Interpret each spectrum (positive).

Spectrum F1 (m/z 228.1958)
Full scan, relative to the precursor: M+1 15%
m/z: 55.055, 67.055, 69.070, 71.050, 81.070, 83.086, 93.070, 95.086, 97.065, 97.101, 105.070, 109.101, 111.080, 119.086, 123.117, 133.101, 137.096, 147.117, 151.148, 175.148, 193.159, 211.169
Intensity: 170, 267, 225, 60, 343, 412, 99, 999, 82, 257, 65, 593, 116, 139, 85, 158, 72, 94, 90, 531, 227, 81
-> The ion is C13H26NO2+. Class: Fatty Acyls. It comes off at 12.1 min. CE 30.
Peak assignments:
55.055: C4H7+
67.055: C5H7+
69.070: C5H9+
71.050: C4H7O+
81.070: C6H9+
83.086: C6H11+
93.070: C7H9+
95.086: C7H11+
97.065: C6H9O+
97.101: C7H13+
105.070: C8H9+
109.101: C8H13+
111.080: C7H11O+
119.086: C9H11+
123.117: C9H15+
133.101: C10H13+ (C3H13NO2 lost)
147.117: C11H15+ (C2H11NO2 lost)
151.148: C11H19+ (C2H7NO2 lost)
175.148: C13H19+ (2 H2O + NH3 lost)
193.159: C13H21O+ (H2O + NH3 lost)
211.169: C13H23O2+ (NH3 lost)

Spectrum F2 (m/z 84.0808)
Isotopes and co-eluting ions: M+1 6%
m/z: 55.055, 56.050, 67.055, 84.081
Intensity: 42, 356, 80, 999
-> The ion is C5H10N+. It comes off at 12.2 min. CE 30.
Ranked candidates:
Prolinol, OCC1CCCN1 as [M+H-H2O]+, p=11%
piperidin-3-ol, OC1CCCNC1 as [M+H-H2O]+, p=10%
Tetrahydropyridine, C1=CNCCC1 as [M+H]+, p=5%
other, p=74%
Peak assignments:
55.055: C4H7+ (CH3N lost)
56.050: C3H6N+ (C2H4 lost)
67.055: C5H7+ (NH3 lost)
84.081: precursor

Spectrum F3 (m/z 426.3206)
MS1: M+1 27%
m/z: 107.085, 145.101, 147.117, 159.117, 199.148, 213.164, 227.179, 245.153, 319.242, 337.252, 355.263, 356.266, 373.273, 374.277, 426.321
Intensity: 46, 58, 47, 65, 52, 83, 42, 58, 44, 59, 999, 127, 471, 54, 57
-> C24H40O5, seen as [M+NH4]+. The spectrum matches cholic acid, CC(CCC(=O)O)C1CCC2C3C(O)CC4CC(O)CCC4(C)C3CC(O)C12C (MSI level 2). Class: Lipids and lipid-like molecules > Steroids and steroid derivatives. It comes off at 12.2 min. CE 30.
Peak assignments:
107.085: C8H11+
145.101: C11H13+
147.117: C11H15+
159.117: C12H15+
199.148: C15H19+
213.164: C16H21+
227.179: C17H23+
337.252: C24H33O+ (H11NO4 lost)
355.263: C24H35O2+ (H9NO3 lost)
373.273: C24H37O3+ (2 H2O + NH3 lost)
426.321: precursor

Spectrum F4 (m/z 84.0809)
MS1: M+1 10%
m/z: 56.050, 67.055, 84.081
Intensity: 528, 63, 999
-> The ion is C5H10N+. Possibly formed in the source. It comes off at 12.4 min. CE 30.
Peak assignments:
56.050: C3H6N+ (C2H4 lost)
67.055: C5H7+ (NH3 lost)
84.081: precursor

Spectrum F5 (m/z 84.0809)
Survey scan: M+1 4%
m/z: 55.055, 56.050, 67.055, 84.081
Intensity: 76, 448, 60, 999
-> The ion is C5H10N+. It comes off at 12.7 min. CE 30.
Ranked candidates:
Prolinol, OCC1CCCN1 as [M+H-H2O]+, p=21%
piperidin-3-ol, OC1CCCNC1 as [M+H-H2O]+, p=10%
Tetrahydropyridine, C1=CNCCC1 as [M+H]+, p=5%
other, p=64%
Peak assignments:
55.055: C4H7+ (CH3N lost)
56.050: C3H6N+ (C2H4 lost)
84.081: precursor

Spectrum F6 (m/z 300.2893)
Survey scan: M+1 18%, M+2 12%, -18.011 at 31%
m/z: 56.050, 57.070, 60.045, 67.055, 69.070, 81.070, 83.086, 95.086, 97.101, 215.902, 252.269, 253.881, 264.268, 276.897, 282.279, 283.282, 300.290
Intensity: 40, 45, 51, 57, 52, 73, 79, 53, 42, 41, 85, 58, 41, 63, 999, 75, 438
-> Ion C18H38NO2+, likely [M+H]+ of C18H37NO2; structure open. It comes off at 12.8 min. CE 30.
Peak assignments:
56.050: C3H6N+
57.070: C4H9+
60.045: C2H6NO+
67.055: C5H7+
69.070: C5H9+
81.070: C6H9+
83.086: C6H11+
95.086: C7H11+
97.101: C7H13+
252.269: C17H34N+ (CH4O2 lost)
264.268: C18H34N+ (2 H2O lost)
282.279: C18H36NO+ (H2O lost)
300.290: precursor

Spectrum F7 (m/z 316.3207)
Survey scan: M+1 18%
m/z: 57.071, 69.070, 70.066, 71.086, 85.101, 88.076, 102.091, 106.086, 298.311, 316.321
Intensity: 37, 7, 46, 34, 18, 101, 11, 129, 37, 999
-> The ion is C19H42NO2+. It comes off at 12.8 min. CE 30.
Peak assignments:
57.071: C4H9+
69.070: C5H9+
71.086: C5H11+
85.101: C6H13+
298.311: C19H40NO+ (H2O lost)
316.321: precursor

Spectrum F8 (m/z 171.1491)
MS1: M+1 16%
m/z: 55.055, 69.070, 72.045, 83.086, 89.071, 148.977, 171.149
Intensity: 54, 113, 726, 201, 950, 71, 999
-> Ion C9H19N2O+, likely [M+H]+ of C9H18N2O; structure open. It comes off at 12.9 min. CE 30.
Ranked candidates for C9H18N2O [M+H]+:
3-Cyclohexyl-1,1-dimethylurea, CN(C)C(=O)NC1CCCCC1, p=28%
other, p=72%
Peak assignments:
55.055: C4H7+
69.070: C5H9+
72.045: C3H6NO+ (C6H13N lost)
83.086: C6H11+ (C3H8N2O lost)
89.071: C3H9N2O+ (C6H10 lost)
171.149: precursor

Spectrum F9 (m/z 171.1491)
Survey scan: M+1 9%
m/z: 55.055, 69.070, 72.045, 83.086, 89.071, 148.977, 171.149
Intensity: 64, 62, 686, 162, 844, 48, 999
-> Ion C9H19N2O+, likely [M+H]+ of C9H18N2O; structure open. It comes off at 13.1 min. CE 30.
Ranked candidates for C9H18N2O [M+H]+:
3-Cyclohexyl-1,1-dimethylurea, CN(C)C(=O)NC1CCCCC1, p=28%
other, p=72%
Peak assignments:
55.055: C4H7+
69.070: C5H9+
72.045: C3H6NO+ (C6H13N lost)
83.086: C6H11+ (C3H8N2O lost)
89.071: C3H9N2O+ (C6H10 lost)
171.149: precursor

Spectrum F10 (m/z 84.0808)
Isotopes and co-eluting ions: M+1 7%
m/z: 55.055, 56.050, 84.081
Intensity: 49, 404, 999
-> The ion is C5H10N+. It comes off at 13.2 min. CE 30.
Peak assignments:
55.055: C4H7+ (CH3N lost)
56.050: C3H6N+ (C2H4 lost)
84.081: precursor

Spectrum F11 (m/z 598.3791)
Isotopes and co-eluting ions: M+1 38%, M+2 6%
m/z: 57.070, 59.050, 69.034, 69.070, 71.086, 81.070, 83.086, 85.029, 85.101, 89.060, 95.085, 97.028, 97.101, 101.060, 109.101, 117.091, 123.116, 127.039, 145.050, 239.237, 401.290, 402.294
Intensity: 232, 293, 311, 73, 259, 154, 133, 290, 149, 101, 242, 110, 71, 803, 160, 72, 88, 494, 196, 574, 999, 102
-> Ion C28H56NO12+, likely [M+NH4]+ of C28H52O12; structure open. It comes off at 13.3 min. CE 30.
Peak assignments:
57.070: C4H9+
59.050: C3H7O+
69.034: C4H5O+
69.070: C5H9+
71.086: C5H11+
81.070: C6H9+
83.086: C6H11+
85.029: C4H5O2+
85.101: C6H13+
89.060: C4H9O2+
95.085: C7H11+
97.028: C5H5O2+
97.101: C7H13+
101.060: C5H9O2+
109.101: C8H13+
117.091: C6H13O2+
123.116: C9H15+
127.039: C6H7O3+
145.050: C6H9O4+
239.237: C16H31O+
401.290: C22H41O6+

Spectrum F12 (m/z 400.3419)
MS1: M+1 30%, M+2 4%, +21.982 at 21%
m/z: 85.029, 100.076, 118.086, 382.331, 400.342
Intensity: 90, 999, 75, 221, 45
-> The ion is C23H46NO4+. It comes off at 13.4 min. CE 30.
Peak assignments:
85.029: C4H5O2+
100.076: C5H10NO+
118.086: C5H12NO2+
382.331: C23H44NO3+ (H2O lost)
400.342: precursor

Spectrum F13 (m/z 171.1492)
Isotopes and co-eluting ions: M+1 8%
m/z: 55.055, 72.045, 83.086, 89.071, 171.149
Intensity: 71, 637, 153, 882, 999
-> Ion C9H19N2O+, likely [M+H]+ of C9H18N2O; structure open. It comes off at 13.4 min. CE 30.
Ranked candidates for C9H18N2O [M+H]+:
3-Cyclohexyl-1,1-dimethylurea, CN(C)C(=O)NC1CCCCC1, p=28%
other, p=72%
Peak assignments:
55.055: C4H7+
72.045: C3H6NO+ (C6H13N lost)
83.086: C6H11+ (C3H8N2O lost)
89.071: C3H9N2O+ (C6H10 lost)
171.149: precursor

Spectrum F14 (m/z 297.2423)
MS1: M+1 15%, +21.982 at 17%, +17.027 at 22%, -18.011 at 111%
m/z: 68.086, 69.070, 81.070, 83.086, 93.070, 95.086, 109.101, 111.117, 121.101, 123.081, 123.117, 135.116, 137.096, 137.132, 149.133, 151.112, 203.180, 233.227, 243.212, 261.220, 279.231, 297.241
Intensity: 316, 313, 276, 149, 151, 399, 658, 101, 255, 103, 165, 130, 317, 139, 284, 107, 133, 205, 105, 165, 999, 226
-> The ion is C18H33O3+. It comes off at 13.4 min. CE 30.
Peak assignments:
69.070: C5H9+
81.070: C6H9+
83.086: C6H11+
93.070: C7H9+
95.086: C7H11+
109.101: C8H13+
111.117: C8H15+
121.101: C9H13+
123.081: C8H11O+
123.117: C9H15+
135.116: C10H15+
137.096: C9H13O+
137.132: C10H17+
149.133: C11H17+
151.112: C10H15O+
203.180: C15H23+ (C3H10O3 lost)
233.227: C17H29+ (CH2O2 + H2O lost)
261.220: C18H29O+ (2 H2O lost)
279.231: C18H31O2+ (H2O lost)
297.241: precursor

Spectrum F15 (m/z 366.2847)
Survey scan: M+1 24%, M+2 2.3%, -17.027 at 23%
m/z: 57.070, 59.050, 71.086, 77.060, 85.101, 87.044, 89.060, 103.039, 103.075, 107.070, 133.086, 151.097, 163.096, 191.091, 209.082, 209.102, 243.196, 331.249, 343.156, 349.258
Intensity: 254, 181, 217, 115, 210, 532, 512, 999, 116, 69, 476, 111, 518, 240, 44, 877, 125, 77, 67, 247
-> Ion C18H40NO6+, likely [M+NH4]+ of C18H36O6; structure open. Class: Carboxylic acids and derivatives. It comes off at 13.4 min. CE 30.
Ranked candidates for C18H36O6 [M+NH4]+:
CCCCCCCCCCOC(=O)COCCOCCOCCO (in silico), p=19%
other, p=81%
Peak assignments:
57.070: C4H9+
59.050: C3H7O+
71.086: C5H11+
77.060: C3H9O2+
85.101: C6H13+
87.044: C4H7O2+
89.060: C4H9O2+
103.039: C4H7O3+
103.075: C5H11O2+
107.070: C4H11O3+
133.086: C6H13O3+
151.097: C6H15O4+
163.096: C7H15O4+
191.091: C8H15O5+
209.102: C8H17O6+
331.249: C18H35O5+ (H2O + NH3 lost)
349.258: C18H37O6+ (NH3 lost)

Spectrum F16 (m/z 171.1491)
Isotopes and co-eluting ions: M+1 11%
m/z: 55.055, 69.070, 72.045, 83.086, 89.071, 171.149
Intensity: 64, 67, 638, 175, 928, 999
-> Ion C9H19N2O+, likely [M+H]+ of C9H18N2O; structure open. It comes off at 13.7 min. CE 30.
Ranked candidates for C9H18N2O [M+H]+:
3-Cyclohexyl-1,1-dimethylurea, CN(C)C(=O)NC1CCCCC1, p=28%
other, p=72%
Peak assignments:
55.055: C4H7+
69.070: C5H9+
72.045: C3H6NO+ (C6H13N lost)
83.086: C6H11+ (C3H8N2O lost)
89.071: C3H9N2O+ (C6H10 lost)
171.149: precursor

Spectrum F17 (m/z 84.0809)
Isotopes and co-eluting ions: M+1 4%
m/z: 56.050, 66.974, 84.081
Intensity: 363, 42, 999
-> The ion is C5H10N+. It comes off at 13.7 min. CE 30.
Ranked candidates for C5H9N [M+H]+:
Pentanenitrile, CCCCC#N, p=14%
2-Methylbutyronitrile, CCC(C)C#N, p=7%
other, p=79%
Peak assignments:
56.050: C3H6N+ (C2H4 lost)
84.081: precursor

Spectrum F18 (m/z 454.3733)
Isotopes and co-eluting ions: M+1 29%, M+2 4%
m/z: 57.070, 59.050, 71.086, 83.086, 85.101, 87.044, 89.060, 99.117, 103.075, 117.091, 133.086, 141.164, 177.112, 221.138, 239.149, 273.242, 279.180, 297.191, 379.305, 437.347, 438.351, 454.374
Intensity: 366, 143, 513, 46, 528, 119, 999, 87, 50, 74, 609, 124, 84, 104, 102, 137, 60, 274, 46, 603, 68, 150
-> Ion C23H52NO7+, likely [M+NH4]+ of C23H48O7; structure open. Class: Organooxygen compounds. It comes off at 13.7 min. CE 30.
Ranked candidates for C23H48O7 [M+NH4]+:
CCCCCCCCCCOCC(C)OCCOCCOCCOCCOCCO (in silico), p=17%
other, p=83%
Peak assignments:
57.070: C4H9+
59.050: C3H7O+
71.086: C5H11+
83.086: C6H11+
85.101: C6H13+
87.044: C4H7O2+
89.060: C4H9O2+
99.117: C7H15+
103.075: C5H11O2+
117.091: C6H13O2+
133.086: C6H13O3+
141.164: C10H21+
177.112: C8H17O4+
221.138: C10H21O5+
239.149: C10H23O6+
297.191: C13H29O7+
379.305: C20H43O6+ (C3H9NO lost)
437.347: C23H49O7+ (NH3 lost)
454.374: precursor

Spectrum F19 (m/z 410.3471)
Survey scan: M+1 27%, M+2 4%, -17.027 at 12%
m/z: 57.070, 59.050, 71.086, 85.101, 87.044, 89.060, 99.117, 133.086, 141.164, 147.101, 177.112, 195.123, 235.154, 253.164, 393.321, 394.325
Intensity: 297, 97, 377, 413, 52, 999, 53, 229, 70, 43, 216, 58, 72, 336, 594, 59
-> Ion C21H48NO6+, likely [M+NH4]+ of C21H44O6; structure open. Class: Organooxygen compounds. It comes off at 13.8 min. CE 30.
Ranked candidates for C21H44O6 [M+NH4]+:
CCCCCCCCCCOCCCOCCOCCOCCOCCO (in silico), p=6%
CCCCCCCCCCOCC(C)OCCOCCOCCOCCO (in silico), p=5%
other, p=89%
Peak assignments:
57.070: C4H9+
59.050: C3H7O+
71.086: C5H11+
85.101: C6H13+
87.044: C4H7O2+
99.117: C7H15+
141.164: C10H21+
147.101: C7H15O3+
195.123: C8H19O5+
253.164: C11H25O6+
393.321: C21H45O6+ (NH3 lost)

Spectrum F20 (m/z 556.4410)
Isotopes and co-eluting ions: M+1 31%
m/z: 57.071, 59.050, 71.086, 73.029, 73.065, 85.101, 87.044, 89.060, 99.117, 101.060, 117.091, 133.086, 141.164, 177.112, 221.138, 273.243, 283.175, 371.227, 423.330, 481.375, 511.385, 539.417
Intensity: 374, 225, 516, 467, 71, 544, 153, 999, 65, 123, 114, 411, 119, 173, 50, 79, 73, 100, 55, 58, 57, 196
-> Ion C28H62NO9+, likely [M+NH4]+ of C28H58O9; structure open. Class: Organooxygen compounds. It comes off at 14.0 min. CE 30.
Ranked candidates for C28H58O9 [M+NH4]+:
CCCCCCCCCCOCC(C)OCC(C)OCCOCCOCCOCCOCCOCCO, p=43%
Octaethylene glycol monododecyl ether, CCCCCCCCCCCCOCCOCCOCCOCCOCCOCCOCCOCCO, p=5%
other, p=52%
Peak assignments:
57.071: C4H9+
59.050: C3H7O+
71.086: C5H11+
73.029: C3H5O2+
73.065: C4H9O+
85.101: C6H13+
87.044: C4H7O2+
89.060: C4H9O2+
99.117: C7H15+
101.060: C5H9O2+
117.091: C6H13O2+
133.086: C6H13O3+
141.164: C10H21+
177.112: C8H17O4+
221.138: C10H21O5+
273.243: C16H33O3+
283.175: C12H27O7+
371.227: C16H35O9+
423.330: C22H47O7+
481.375: C25H53O8+ (C3H9NO lost)
511.385: C26H55O9+ (C2H7N lost)
539.417: C28H59O9+ (NH3 lost)

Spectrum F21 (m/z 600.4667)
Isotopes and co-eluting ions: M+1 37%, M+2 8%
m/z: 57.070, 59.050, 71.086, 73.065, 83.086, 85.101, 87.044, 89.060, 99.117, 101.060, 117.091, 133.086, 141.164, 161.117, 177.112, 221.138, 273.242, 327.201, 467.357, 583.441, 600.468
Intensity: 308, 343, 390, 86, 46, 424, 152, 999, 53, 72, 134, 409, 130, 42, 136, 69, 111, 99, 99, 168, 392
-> [M+NH4]+ of C30H62O10. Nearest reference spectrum Polidocanol, CCCCCCCCCCCCOCCOCCOCCOCCOCCOCCOCCOCCOCCO; the fit is partial, so an isomer is as likely. The spectrum does not place double bonds or branches. (Organic oxygen compounds > Organooxygen compounds). It comes off at 14.0 min. CE 30.
Peak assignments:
57.070: C4H9+
71.086: C5H11+
73.065: C4H9O+
83.086: C6H11+
85.101: C6H13+
87.044: C4H7O2+
89.060: C4H9O2+
99.117: C7H15+
117.091: C6H13O2+
133.086: C6H13O3+
161.117: C8H17O3+
177.112: C8H17O4+
221.138: C10H21O5+
327.201: C14H31O8+
583.441: C30H63O10+ (NH3 lost)
600.468: precursor

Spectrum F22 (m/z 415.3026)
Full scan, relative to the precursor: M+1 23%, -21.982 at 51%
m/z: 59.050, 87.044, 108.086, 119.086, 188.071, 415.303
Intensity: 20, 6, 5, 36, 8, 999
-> Ion C21H44NaO6+, likely [M+Na]+ of C21H44O6; structure open. Class: Organooxygen compounds. Another ion of the same compound would help confirm this. It comes off at 14.1 min. CE 30.
Peak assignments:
59.050: C3H7O+
87.044: C4H7O2+
119.086: C9H11+
415.303: precursor

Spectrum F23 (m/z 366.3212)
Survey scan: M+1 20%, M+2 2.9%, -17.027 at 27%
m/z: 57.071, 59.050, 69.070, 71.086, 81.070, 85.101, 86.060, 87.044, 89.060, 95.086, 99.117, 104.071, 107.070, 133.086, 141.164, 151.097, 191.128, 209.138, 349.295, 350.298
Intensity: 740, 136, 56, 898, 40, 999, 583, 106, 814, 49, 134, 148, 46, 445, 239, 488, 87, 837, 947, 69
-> The ion is C19H44NO5+. Class: Organooxygen compounds. It comes off at 14.1 min. CE 30.
Peak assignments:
57.071: C4H9+
59.050: C3H7O+
69.070: C5H9+
71.086: C5H11+
81.070: C6H9+
85.101: C6H13+
87.044: C4H7O2+
95.086: C7H11+
99.117: C7H15+
107.070: C4H11O3+
141.164: C10H21+
151.097: C6H15O4+
191.128: C9H19O4+
209.138: C9H21O5+
349.295: C19H41O5+ (NH3 lost)

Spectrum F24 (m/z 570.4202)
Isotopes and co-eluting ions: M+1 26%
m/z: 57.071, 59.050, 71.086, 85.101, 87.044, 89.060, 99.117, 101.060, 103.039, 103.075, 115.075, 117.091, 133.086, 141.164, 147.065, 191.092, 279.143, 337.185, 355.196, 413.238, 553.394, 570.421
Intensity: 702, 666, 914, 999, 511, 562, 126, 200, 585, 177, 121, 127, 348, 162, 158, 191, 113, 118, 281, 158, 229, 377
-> Ion C28H60NO10+, likely [M+NH4]+ of C28H56O10; structure open. Class: Carboxylic acids and derivatives. It comes off at 14.1 min. CE 30.
Peak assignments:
57.071: C4H9+
59.050: C3H7O+
71.086: C5H11+
85.101: C6H13+
87.044: C4H7O2+
89.060: C4H9O2+
99.117: C7H15+
101.060: C5H9O2+
103.039: C4H7O3+
103.075: C5H11O2+
115.075: C6H11O2+
117.091: C6H13O2+
133.086: C6H13O3+
141.164: C10H21+
147.065: C6H11O4+
191.092: C8H15O5+
279.143: C12H23O7+
355.196: C15H31O9+
413.238: C18H37O10+
553.394: C28H57O10+ (NH3 lost)
570.421: precursor

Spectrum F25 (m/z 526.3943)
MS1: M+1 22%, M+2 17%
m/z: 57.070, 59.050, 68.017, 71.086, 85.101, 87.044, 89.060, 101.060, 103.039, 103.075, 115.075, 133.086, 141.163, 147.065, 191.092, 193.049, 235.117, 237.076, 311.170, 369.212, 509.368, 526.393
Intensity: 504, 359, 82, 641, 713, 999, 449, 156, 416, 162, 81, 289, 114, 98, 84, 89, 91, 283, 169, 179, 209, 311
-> Ion C26H56NO9+, likely [M+NH4]+ of C26H52O9; structure open. Class: Carboxylic acids and derivatives. It comes off at 14.1 min. CE 30.
Peak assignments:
57.070: C4H9+
59.050: C3H7O+
71.086: C5H11+
85.101: C6H13+
87.044: C4H7O2+
89.060: C4H9O2+
101.060: C5H9O2+
103.039: C4H7O3+
103.075: C5H11O2+
115.075: C6H11O2+
133.086: C6H13O3+
141.163: C10H21+
147.065: C6H11O4+
191.092: C8H15O5+
193.049: C10H9O4+
235.117: C10H19O6+
311.170: C13H27O8+
369.212: C16H33O9+
509.368: C26H53O9+ (NH3 lost)
526.393: precursor

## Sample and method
MS platform: Thermo Scientific Q Exactive Plus
